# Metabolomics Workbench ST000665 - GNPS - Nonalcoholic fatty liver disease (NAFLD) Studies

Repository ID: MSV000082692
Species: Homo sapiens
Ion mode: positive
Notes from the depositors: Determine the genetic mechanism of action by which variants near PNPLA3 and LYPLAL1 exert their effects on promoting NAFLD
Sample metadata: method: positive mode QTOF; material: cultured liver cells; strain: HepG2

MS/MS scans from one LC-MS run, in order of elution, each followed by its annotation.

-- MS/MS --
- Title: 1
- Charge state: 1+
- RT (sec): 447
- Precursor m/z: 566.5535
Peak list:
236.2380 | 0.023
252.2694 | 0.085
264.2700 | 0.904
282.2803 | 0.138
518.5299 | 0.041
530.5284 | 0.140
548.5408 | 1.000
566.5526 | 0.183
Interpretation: ceramide; Cer 18:1;O2/18:0; C36H71NO3; [M+H]+.
Peak formulas, by exact mass: m/z 252.2694 C17H34N+; m/z 264.2700 C18H34N+; m/z 282.2803 C18H36NO+; m/z 518.5299 C35H68NO+ loss of CH4O2; m/z 530.5284 C36H68NO+ loss of 2 H2O; m/z 548.5408 C36H70NO2+ loss of H2O; m/z 566.5526 C36H72NO3+ (precursor)

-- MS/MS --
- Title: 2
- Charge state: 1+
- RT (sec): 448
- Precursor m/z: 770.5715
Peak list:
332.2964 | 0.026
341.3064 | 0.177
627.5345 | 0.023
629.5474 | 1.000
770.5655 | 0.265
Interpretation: phosphatidylethanolamine; PE 38:3; C43H80NO8P; [M+H]+.
Peak formulas, by exact mass: m/z 341.3064 C21H41O3+; m/z 629.5474 C41H73O4+; m/z 770.5655 C43H81NO8P+ (precursor)

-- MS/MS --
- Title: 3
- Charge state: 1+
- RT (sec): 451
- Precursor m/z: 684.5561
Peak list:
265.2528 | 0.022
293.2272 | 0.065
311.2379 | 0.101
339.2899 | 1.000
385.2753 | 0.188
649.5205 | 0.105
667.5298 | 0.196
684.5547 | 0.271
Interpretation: diacylglycerol; DG 18:1_22:6; C43H70O5; [M+NH4]+.
Peak formulas, by exact mass: m/z 293.2272 C22H29+; m/z 311.2379 C22H31O+; m/z 339.2899 C21H39O3+; m/z 385.2753 C25H37O3+; m/z 649.5205 C43H69O4+ loss of H2O + NH3; m/z 667.5298 C43H71O5+ loss of NH3; m/z 684.5547 C43H74NO5+ (precursor)

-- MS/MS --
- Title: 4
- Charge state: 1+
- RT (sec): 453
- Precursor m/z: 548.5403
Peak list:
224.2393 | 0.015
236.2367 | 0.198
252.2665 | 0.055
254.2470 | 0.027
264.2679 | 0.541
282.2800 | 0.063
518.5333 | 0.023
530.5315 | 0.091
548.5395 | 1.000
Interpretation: [M+H-H2O]+ of Cer 36:1;O2, C36H71NO3 (rule-based lipid annotation).
Peak formulas, by exact mass: m/z 236.2367 C16H30N+; m/z 254.2470 C16H32NO+; m/z 264.2679 C18H34N+; m/z 282.2800 C18H36NO+; m/z 518.5333 C35H68NO+ loss of CH2O; m/z 530.5315 C36H68NO+ loss of H2O; m/z 548.5395 C36H70NO2+ (precursor)

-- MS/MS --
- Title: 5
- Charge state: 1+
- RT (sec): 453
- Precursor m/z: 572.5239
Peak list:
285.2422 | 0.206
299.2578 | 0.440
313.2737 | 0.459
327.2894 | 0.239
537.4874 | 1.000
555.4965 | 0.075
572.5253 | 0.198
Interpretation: Level 3: DG 31:0 | C34H66O5 | [M+NH4]+.
Peak formulas, by exact mass: m/z 285.2422 C17H33O3+; m/z 299.2578 C18H35O3+; m/z 313.2737 C19H37O3+; m/z 327.2894 C20H39O3+; m/z 537.4874 C34H65O4+ loss of H2O + NH3; m/z 555.4965 C34H67O5+ loss of NH3; m/z 572.5253 C34H70NO5+ (precursor)

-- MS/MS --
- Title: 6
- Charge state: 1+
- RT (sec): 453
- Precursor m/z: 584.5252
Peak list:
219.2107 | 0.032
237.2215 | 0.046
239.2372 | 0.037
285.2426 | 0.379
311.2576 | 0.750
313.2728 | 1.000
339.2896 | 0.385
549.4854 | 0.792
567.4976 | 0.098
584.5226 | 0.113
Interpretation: diacylglycerol; DG 32:1; C35H66O5; [M+NH4]+.
Peak formulas, by exact mass: m/z 237.2215 C16H29O+; m/z 285.2426 C17H33O3+; m/z 311.2576 C19H35O3+; m/z 313.2728 C19H37O3+; m/z 339.2896 C21H39O3+; m/z 549.4854 C35H65O4+ loss of H2O + NH3; m/z 567.4976 C35H67O5+ loss of NH3; m/z 584.5226 C35H70NO5+ (precursor)

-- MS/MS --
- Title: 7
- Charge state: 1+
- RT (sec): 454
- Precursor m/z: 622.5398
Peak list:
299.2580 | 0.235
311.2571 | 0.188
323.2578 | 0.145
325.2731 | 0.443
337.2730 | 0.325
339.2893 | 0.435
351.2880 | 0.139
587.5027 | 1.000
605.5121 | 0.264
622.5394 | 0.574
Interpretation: [M+NH4]+ of DG 35:3, C38H68O5 (rule-based lipid annotation).
Peak formulas, by exact mass: m/z 299.2580 C18H35O3+; m/z 311.2571 C19H35O3+; m/z 323.2578 C20H35O3+; m/z 325.2731 C20H37O3+; m/z 337.2730 C21H37O3+; m/z 339.2893 C21H39O3+; m/z 351.2880 C22H39O3+; m/z 587.5027 C38H67O4+ loss of H2O + NH3; m/z 605.5121 C38H69O5+ loss of NH3; m/z 622.5394 C38H72NO5+ (precursor)

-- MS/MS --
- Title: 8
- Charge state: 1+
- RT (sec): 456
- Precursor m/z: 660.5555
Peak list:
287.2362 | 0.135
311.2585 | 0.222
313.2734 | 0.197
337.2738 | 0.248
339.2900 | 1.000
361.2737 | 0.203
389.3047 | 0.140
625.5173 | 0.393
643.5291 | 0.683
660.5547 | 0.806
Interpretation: [M+NH4]+ of DG 38:5, C41H70O5 (rule-based lipid annotation).
Peak formulas, by exact mass: m/z 287.2362 C20H31O+; m/z 311.2585 C19H35O3+; m/z 313.2734 C19H37O3+; m/z 337.2738 C21H37O3+; m/z 339.2900 C21H39O3+; m/z 361.2737 C23H37O3+; m/z 389.3047 C25H41O3+; m/z 625.5173 C41H69O4+ loss of H2O + NH3; m/z 643.5291 C41H71O5+ loss of NH3; m/z 660.5547 C41H74NO5+ (precursor)

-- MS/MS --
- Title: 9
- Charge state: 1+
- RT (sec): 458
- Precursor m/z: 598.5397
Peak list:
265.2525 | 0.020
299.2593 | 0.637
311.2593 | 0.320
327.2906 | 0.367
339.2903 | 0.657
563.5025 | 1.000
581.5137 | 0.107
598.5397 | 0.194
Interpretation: [M+NH4]+ of DG 33:1, C36H68O5 (rule-based lipid annotation).
Peak formulas, by exact mass: m/z 299.2593 C18H35O3+; m/z 311.2593 C19H35O3+; m/z 327.2906 C20H39O3+; m/z 339.2903 C21H39O3+; m/z 563.5025 C36H67O4+ loss of H2O + NH3; m/z 581.5137 C36H69O5+ loss of NH3; m/z 598.5397 C36H72NO5+ (precursor)

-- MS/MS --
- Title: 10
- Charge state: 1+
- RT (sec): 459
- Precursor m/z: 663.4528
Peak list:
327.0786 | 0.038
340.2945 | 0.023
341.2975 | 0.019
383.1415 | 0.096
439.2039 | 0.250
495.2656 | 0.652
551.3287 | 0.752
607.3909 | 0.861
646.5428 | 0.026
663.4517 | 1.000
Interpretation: Putatively Tris(2,4-di-tert-butylphenyl)phosphate (C42H63O4P, [M+H]+): CC(C)(C)c1ccc(OP(=O)(Oc2ccc(C(C)(C)C)cc2C(C)(C)C)Oc2ccc(C(C)(C)C)cc2C(C)(C)C)c(C(C)(C)C)c1. Compound class: Organic phosphoric acids and derivatives.
Peak formulas, by exact mass: m/z 383.1415 C22H24O4P+; m/z 439.2039 C26H32O4P+; m/z 495.2656 C30H40O4P+; m/z 551.3287 C34H48O4P+; m/z 607.3909 C38H56O4P+ loss of C4H8; m/z 663.4517 C42H64O4P+ (precursor)

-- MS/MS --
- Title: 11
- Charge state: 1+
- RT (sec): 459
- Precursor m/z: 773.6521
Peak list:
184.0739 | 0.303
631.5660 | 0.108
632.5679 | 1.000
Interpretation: Lipid SM 39:1;O2 (C44H89N2O6P, [M+H]+); chains and positions are not fixed. Confidence 0.96.
Peak formulas, by exact mass: m/z 184.0739 C5H15NO4P+

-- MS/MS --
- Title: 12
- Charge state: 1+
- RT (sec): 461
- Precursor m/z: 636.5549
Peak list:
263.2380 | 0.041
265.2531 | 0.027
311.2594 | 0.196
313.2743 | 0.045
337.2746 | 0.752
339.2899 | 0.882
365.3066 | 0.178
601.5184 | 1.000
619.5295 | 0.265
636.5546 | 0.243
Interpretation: Head-group and chain ions give diacylglycerol: DG 18:1_18:2, C39H70O5, [M+NH4]+. Chain lengths come from the fragments; sn-positions and double-bond positions are open.
Peak formulas, by exact mass: m/z 263.2380 C18H31O+; m/z 311.2594 C19H35O3+; m/z 313.2743 C19H37O3+; m/z 337.2746 C21H37O3+; m/z 339.2899 C21H39O3+; m/z 365.3066 C23H41O3+; m/z 601.5184 C39H69O4+ loss of H2O + NH3; m/z 619.5295 C39H71O5+ loss of NH3; m/z 636.5546 C39H74NO5+ (precursor)

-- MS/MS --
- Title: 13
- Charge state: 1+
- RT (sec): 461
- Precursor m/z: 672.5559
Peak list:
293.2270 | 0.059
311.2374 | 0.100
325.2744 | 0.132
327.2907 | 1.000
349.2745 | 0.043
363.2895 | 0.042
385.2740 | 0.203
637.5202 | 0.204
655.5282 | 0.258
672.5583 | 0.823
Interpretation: Fragments are those of a diacylglycerol. Mass fits DG 17:0_22:6, C42H70O5, as [M+NH4]+.
Peak formulas, by exact mass: m/z 293.2270 C22H29+; m/z 311.2374 C22H31O+; m/z 325.2744 C20H37O3+; m/z 327.2907 C20H39O3+; m/z 349.2745 C22H37O3+; m/z 363.2895 C23H39O3+; m/z 385.2740 C25H37O3+; m/z 637.5202 C42H69O4+ loss of H2O + NH3; m/z 655.5282 C42H71O5+ loss of NH3; m/z 672.5583 C42H74NO5+ (precursor)

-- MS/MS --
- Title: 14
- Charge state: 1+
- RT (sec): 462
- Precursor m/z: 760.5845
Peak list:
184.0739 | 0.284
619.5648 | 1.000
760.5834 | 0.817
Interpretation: Composition C42H83NO8P+; not identified further. Class: Glycerophospholipids. Confidence 0.99.
Peak formulas, by exact mass: m/z 184.0739 C5H15NO4P+; m/z 619.5648 C40H75O4+; m/z 760.5834 C42H83NO8P+ (precursor)

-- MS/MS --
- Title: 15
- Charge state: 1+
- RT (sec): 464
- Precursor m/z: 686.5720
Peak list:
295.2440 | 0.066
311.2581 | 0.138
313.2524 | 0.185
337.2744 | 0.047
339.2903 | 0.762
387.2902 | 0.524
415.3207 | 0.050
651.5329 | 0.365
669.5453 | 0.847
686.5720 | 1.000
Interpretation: DG 18:1_22:5, C43H72O5, [M+NH4]+; diacylglycerol by its class-specific fragments.
Peak formulas, by exact mass: m/z 295.2440 C22H31+; m/z 311.2581 C19H35O3+; m/z 313.2524 C22H33O+; m/z 337.2744 C21H37O3+; m/z 339.2903 C21H39O3+; m/z 387.2902 C25H39O3+; m/z 415.3207 C27H43O3+; m/z 651.5329 C43H71O4+ loss of H2O + NH3; m/z 669.5453 C43H73O5+ loss of NH3; m/z 686.5720 C43H76NO5+ (precursor)

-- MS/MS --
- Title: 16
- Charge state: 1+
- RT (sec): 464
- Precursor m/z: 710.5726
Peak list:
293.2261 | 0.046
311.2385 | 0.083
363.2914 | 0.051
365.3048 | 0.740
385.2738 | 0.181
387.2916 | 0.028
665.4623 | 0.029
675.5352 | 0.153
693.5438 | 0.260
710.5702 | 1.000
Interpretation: diacylglycerol; DG 20:2_22:6; C45H72O5; [M+NH4]+.
Peak formulas, by exact mass: m/z 293.2261 C22H29+; m/z 311.2385 C22H31O+; m/z 363.2914 C23H39O3+; m/z 365.3048 C23H41O3+; m/z 385.2738 C25H37O3+; m/z 675.5352 C45H71O4+ loss of H2O + NH3; m/z 693.5438 C45H73O5+ loss of NH3; m/z 710.5702 C45H76NO5+ (precursor)

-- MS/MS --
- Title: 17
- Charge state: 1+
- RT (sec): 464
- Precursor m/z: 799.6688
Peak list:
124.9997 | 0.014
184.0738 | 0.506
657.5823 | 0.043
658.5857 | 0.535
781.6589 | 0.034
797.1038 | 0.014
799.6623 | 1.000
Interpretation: Lipid: SM 41:2;O2 (C46H91N2O6P, [M+H]+).
Peak formulas, by exact mass: m/z 184.0738 C5H15NO4P+; m/z 781.6589 C46H90N2O5P+ loss of H2O; m/z 799.6623 C46H92N2O6P+ (precursor)

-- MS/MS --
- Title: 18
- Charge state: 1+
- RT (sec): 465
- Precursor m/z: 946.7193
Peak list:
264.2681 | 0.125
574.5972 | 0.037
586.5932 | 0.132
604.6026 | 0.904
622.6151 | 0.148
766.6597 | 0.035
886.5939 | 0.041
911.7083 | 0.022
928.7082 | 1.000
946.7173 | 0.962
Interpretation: C52H100NO13+; most likely C52H99NO13 as [M+H]+. No structure assigned. Class: Sphingolipids. Confidence 1.00.
Peak formulas, by exact mass: m/z 264.2681 C18H34N+; m/z 586.5932 C40H76NO+; m/z 604.6026 C40H78NO2+; m/z 622.6151 C40H80NO3+; m/z 928.7082 C52H98NO12+ loss of H2O; m/z 946.7173 C52H100NO13+ (precursor)

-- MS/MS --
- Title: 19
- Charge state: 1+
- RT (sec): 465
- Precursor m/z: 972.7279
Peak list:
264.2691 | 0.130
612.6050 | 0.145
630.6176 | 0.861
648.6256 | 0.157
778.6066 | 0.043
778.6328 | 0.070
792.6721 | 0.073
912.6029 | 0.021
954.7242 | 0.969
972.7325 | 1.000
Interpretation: [M+H]+ of Hex2Cer 18:1;O2/24:1, C54H101NO13; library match, given at the level the spectrum supports.
Peak formulas, by exact mass: m/z 264.2691 C18H34N+; m/z 630.6176 C42H80NO2+; m/z 954.7242 C54H100NO12+ loss of H2O; m/z 972.7325 C54H102NO13+ (precursor)

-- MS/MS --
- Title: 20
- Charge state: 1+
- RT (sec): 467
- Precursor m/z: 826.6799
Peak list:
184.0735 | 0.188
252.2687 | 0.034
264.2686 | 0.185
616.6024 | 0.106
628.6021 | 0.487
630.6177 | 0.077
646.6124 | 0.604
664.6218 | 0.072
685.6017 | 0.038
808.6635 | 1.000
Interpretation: C48H92NO9+; most likely C48H91NO9 as [M+H]+. No structure assigned. Confidence 0.99.
Peak formulas, by exact mass: m/z 184.0735 C9H12O4+•; m/z 264.2686 C18H34N+; m/z 616.6024 C41H78NO2+; m/z 628.6021 C42H78NO2+; m/z 630.6177 C42H80NO2+; m/z 646.6124 C42H80NO3+; m/z 664.6218 C42H82NO4+; m/z 808.6635 C48H90NO8+ loss of H2O

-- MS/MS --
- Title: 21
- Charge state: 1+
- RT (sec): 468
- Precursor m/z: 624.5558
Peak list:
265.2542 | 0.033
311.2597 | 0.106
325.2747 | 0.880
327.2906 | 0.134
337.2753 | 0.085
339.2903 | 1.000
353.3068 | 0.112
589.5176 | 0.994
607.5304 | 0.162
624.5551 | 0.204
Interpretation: Lipid: DG 17:1_18:1 (C38H70O5, [M+NH4]+). Double-bond positions are not determined.
Peak formulas, by exact mass: m/z 311.2597 C19H35O3+; m/z 325.2747 C20H37O3+; m/z 327.2906 C20H39O3+; m/z 337.2753 C21H37O3+; m/z 339.2903 C21H39O3+; m/z 353.3068 C22H41O3+; m/z 589.5176 C38H69O4+ loss of H2O + NH3; m/z 607.5304 C38H71O5+ loss of NH3; m/z 624.5551 C38H74NO5+ (precursor)

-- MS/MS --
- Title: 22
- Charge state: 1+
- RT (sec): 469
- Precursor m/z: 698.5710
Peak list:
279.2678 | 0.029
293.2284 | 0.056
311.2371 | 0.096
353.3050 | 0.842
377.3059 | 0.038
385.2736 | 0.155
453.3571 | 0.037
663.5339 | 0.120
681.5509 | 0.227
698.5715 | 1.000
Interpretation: Level 3: DG 19:1_22:6 | C44H72O5 | [M+NH4]+.
Peak formulas, by exact mass: m/z 293.2284 C22H29+; m/z 311.2371 C22H31O+; m/z 353.3050 C22H41O3+; m/z 377.3059 C24H41O3+; m/z 385.2736 C25H37O3+; m/z 453.3571 C27H49O5+; m/z 663.5339 C44H71O4+ loss of H2O + NH3; m/z 681.5509 C44H73O5+ loss of NH3; m/z 698.5715 C44H76NO5+ (precursor)

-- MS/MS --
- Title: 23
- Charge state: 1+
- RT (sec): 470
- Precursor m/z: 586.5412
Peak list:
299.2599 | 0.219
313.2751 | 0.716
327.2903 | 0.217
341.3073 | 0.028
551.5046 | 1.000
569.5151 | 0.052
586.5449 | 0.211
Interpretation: Head-group and chain ions give diacylglycerol: DG 16:0_16:0, C35H68O5, [M+NH4]+.
Peak formulas, by exact mass: m/z 299.2599 C18H35O3+; m/z 313.2751 C19H37O3+; m/z 327.2903 C20H39O3+; m/z 551.5046 C35H67O4+ loss of H2O + NH3; m/z 569.5151 C35H69O5+ loss of NH3; m/z 586.5449 C35H72NO5+ (precursor)

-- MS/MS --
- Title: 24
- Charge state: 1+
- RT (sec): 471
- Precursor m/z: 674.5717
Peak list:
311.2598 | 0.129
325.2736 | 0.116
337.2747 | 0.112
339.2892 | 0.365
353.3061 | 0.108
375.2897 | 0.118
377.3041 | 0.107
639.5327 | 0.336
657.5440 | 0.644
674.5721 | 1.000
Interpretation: Lipid: DG 39:5 (C42H72O5, [M+NH4]+).
Peak formulas, by exact mass: m/z 311.2598 C19H35O3+; m/z 325.2736 C20H37O3+; m/z 337.2747 C21H37O3+; m/z 339.2892 C21H39O3+; m/z 353.3061 C22H41O3+; m/z 375.2897 C24H39O3+; m/z 377.3041 C24H41O3+; m/z 639.5327 C42H71O4+ loss of H2O + NH3; m/z 657.5440 C42H73O5+ loss of NH3; m/z 674.5721 C42H76NO5+ (precursor)

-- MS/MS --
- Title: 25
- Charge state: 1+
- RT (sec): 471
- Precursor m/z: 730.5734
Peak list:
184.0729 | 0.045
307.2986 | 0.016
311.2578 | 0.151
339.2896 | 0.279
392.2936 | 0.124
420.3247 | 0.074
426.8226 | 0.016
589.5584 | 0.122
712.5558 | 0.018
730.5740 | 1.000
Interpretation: Composition C41H81NO7P+; not identified further. Class: Glycerophospholipids. Confidence 1.00.
Peak formulas, by exact mass: m/z 184.0729 C5H15NO4P+; m/z 307.2986 C21H39O+; m/z 311.2578 C19H35O3+; m/z 339.2896 C21H39O3+; m/z 420.3247 C22H47NO4P+; m/z 589.5584 C39H73O3+; m/z 730.5740 C41H81NO7P+ (precursor)

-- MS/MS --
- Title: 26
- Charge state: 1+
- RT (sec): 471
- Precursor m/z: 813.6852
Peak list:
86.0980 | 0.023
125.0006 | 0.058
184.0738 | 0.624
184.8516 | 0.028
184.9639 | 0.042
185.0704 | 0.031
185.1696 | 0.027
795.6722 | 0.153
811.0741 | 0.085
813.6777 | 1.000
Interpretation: SM 42:2;O2, C47H93N2O6P, [M+H]+; sphingomyelin by its class-specific fragments.
Peak formulas, by exact mass: m/z 125.0006 C2H6O4P+; m/z 184.0738 C5H15NO4P+; m/z 185.0704 C11H9N2O+; m/z 795.6722 C47H92N2O5P+ loss of H2O; m/z 813.6777 C47H94N2O6P+ (precursor)

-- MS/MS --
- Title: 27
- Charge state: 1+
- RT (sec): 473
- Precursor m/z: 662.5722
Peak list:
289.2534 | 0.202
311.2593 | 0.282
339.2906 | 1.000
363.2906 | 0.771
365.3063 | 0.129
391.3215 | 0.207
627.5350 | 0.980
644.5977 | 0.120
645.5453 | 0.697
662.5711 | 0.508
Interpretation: [M+NH4]+ of DG 18:1_20:3, C41H72O5 (rule-based lipid annotation).
Peak formulas, by exact mass: m/z 289.2534 C20H33O+; m/z 311.2593 C19H35O3+; m/z 339.2906 C21H39O3+; m/z 363.2906 C23H39O3+; m/z 365.3063 C23H41O3+; m/z 391.3215 C25H43O3+; m/z 627.5350 C41H71O4+ loss of H2O + NH3; m/z 645.5453 C41H73O5+ loss of NH3; m/z 662.5711 C41H76NO5+ (precursor)

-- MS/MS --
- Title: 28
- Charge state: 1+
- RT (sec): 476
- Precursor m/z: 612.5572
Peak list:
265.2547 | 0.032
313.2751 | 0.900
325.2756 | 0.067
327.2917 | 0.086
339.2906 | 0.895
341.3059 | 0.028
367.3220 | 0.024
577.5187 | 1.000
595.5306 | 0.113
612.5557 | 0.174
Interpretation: DG 16:0_18:1, C37H70O5, [M+NH4]+; diacylglycerol by its class-specific fragments.
Peak formulas, by exact mass: m/z 313.2751 C19H37O3+; m/z 325.2756 C20H37O3+; m/z 327.2917 C20H39O3+; m/z 339.2906 C21H39O3+; m/z 577.5187 C37H69O4+ loss of H2O + NH3; m/z 595.5306 C37H71O5+ loss of NH3; m/z 612.5557 C37H74NO5+ (precursor)

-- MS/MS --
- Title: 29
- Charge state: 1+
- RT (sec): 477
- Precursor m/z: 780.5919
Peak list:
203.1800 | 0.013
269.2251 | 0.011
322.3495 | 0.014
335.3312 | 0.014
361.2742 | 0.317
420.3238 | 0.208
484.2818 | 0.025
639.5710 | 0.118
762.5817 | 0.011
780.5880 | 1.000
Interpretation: C45H83NO7P+; most likely C45H82NO7P as [M+H]+. No structure assigned. Class: Glycerophospholipids. Confidence 1.00.
Peak formulas, by exact mass: m/z 203.1800 C15H23+; m/z 322.3495 C22H44N+; m/z 335.3312 C23H43O+; m/z 361.2742 C23H37O3+; m/z 484.2818 C25H43NO6P+; m/z 639.5710 C43H75O3+; m/z 780.5880 C45H83NO7P+ (precursor)

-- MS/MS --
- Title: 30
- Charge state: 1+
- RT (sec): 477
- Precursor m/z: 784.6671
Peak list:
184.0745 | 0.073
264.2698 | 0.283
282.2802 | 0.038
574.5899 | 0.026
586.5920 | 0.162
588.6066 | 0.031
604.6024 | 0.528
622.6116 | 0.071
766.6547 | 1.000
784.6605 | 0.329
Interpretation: C46H90NO8+; most likely C46H89NO8 as [M+H]+. No structure assigned. Class: Sphingolipids. Confidence 1.00.
Peak formulas, by exact mass: m/z 264.2698 C18H34N+; m/z 586.5920 C40H76NO+; m/z 604.6024 C40H78NO2+; m/z 622.6116 C40H80NO3+; m/z 766.6547 C46H88NO7+ loss of H2O; m/z 784.6605 C46H90NO8+ (precursor)

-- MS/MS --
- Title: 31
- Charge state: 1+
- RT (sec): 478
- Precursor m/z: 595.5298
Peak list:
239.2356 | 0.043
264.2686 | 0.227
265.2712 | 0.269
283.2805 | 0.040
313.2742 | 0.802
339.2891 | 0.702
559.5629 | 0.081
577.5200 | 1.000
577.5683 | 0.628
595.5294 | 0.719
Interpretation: C37H71O5+; most likely C37H70O5 as [M+H]+. No structure assigned. Confidence 0.96.
Peak formulas, by exact mass: m/z 313.2742 C19H37O3+; m/z 339.2891 C21H39O3+; m/z 577.5200 C37H69O4+ loss of H2O; m/z 595.5294 C37H71O5+ (precursor)

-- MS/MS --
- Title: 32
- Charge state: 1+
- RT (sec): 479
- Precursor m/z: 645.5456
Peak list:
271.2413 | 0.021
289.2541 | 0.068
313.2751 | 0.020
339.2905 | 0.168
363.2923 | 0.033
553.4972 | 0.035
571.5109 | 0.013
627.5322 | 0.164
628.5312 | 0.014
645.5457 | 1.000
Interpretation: C41H73O5+; most likely C41H72O5 as [M+H]+. No structure assigned. Class: Glycerolipids. Confidence 0.98.
Peak formulas, by exact mass: m/z 271.2413 C20H31+; m/z 289.2541 C20H33O+; m/z 313.2751 C19H37O3+; m/z 339.2905 C21H39O3+; m/z 363.2923 C23H39O3+; m/z 553.4972 C38H65O2+ loss of C3H8O3; m/z 571.5109 C38H67O3+ loss of C3H6O2; m/z 627.5322 C41H71O4+ loss of H2O; m/z 645.5457 C41H73O5+ (precursor)

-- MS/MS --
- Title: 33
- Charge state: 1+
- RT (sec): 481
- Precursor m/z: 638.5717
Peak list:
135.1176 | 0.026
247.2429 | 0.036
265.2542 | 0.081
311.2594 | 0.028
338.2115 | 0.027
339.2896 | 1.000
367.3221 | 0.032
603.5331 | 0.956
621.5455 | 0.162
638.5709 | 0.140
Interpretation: diacylglycerol; DG 18:1_18:1; C39H72O5; [M+NH4]+.
Peak formulas, by exact mass: m/z 265.2542 C18H33O+; m/z 339.2896 C21H39O3+; m/z 603.5331 C39H71O4+ loss of H2O + NH3; m/z 621.5455 C39H73O5+ loss of NH3; m/z 638.5709 C39H76NO5+ (precursor)

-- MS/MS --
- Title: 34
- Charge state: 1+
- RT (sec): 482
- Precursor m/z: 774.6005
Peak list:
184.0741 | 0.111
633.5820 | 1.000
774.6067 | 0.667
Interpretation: Composition C43H85NO8P+; not identified further. Class: Glycerophospholipids. Confidence 0.96.
Peak formulas, by exact mass: m/z 184.0741 C5H15NO4P+; m/z 633.5820 C41H77O4+; m/z 774.6067 C43H85NO8P+ (precursor)

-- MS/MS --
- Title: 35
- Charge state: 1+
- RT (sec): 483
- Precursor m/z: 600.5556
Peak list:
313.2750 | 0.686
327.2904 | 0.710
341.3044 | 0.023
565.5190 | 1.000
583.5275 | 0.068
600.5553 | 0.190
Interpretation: DG 16:0_17:0, C36H70O5, [M+NH4]+; diacylglycerol by its class-specific fragments. Branching and the place of the chain on the backbone are not determined.
Peak formulas, by exact mass: m/z 313.2750 C19H37O3+; m/z 327.2904 C20H39O3+; m/z 565.5190 C36H69O4+ loss of H2O + NH3; m/z 583.5275 C36H71O5+ loss of NH3; m/z 600.5553 C36H74NO5+ (precursor)

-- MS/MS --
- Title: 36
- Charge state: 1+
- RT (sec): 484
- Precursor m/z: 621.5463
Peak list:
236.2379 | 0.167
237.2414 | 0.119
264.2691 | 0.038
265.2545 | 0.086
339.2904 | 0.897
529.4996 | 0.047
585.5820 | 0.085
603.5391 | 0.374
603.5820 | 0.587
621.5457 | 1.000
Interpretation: C39H73O5+; most likely C39H72O5 as [M+H]+. No structure assigned. Class: Glycerolipids. Confidence 0.96.
Peak formulas, by exact mass: m/z 265.2545 C18H33O+; m/z 339.2904 C21H39O3+; m/z 529.4996 C36H65O2+ loss of C3H8O3; m/z 603.5391 C39H71O4+ loss of H2O; m/z 621.5457 C39H73O5+ (precursor)

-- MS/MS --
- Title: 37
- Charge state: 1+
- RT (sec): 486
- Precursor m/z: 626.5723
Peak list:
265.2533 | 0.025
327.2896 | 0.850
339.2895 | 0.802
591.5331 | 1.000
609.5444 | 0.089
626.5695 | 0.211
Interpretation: [M+NH4]+ of DG 17:0_18:1, C38H72O5 (rule-based lipid annotation). Double-bond positions are not determined.
Peak formulas, by exact mass: m/z 327.2896 C20H39O3+; m/z 339.2895 C21H39O3+; m/z 591.5331 C38H71O4+ loss of H2O + NH3; m/z 609.5444 C38H73O5+ loss of NH3; m/z 626.5695 C38H76NO5+ (precursor)

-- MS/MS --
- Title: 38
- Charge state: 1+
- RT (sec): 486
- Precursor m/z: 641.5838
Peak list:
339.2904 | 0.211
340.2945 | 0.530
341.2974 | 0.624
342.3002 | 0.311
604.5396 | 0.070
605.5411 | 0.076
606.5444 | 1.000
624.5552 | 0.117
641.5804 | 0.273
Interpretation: Composition C38H77N2O5+; not identified further. Another ion of the same compound would help confirm this. Confidence 0.93.
Peak formulas, by exact mass: m/z 339.2904 C21H39O3+; m/z 341.2974 C23H37N2+; m/z 606.5444 C38H72NO4+ loss of H2O + NH3; m/z 624.5552 C38H74NO5+ loss of NH3; m/z 641.5804 C38H77N2O5+ (precursor)
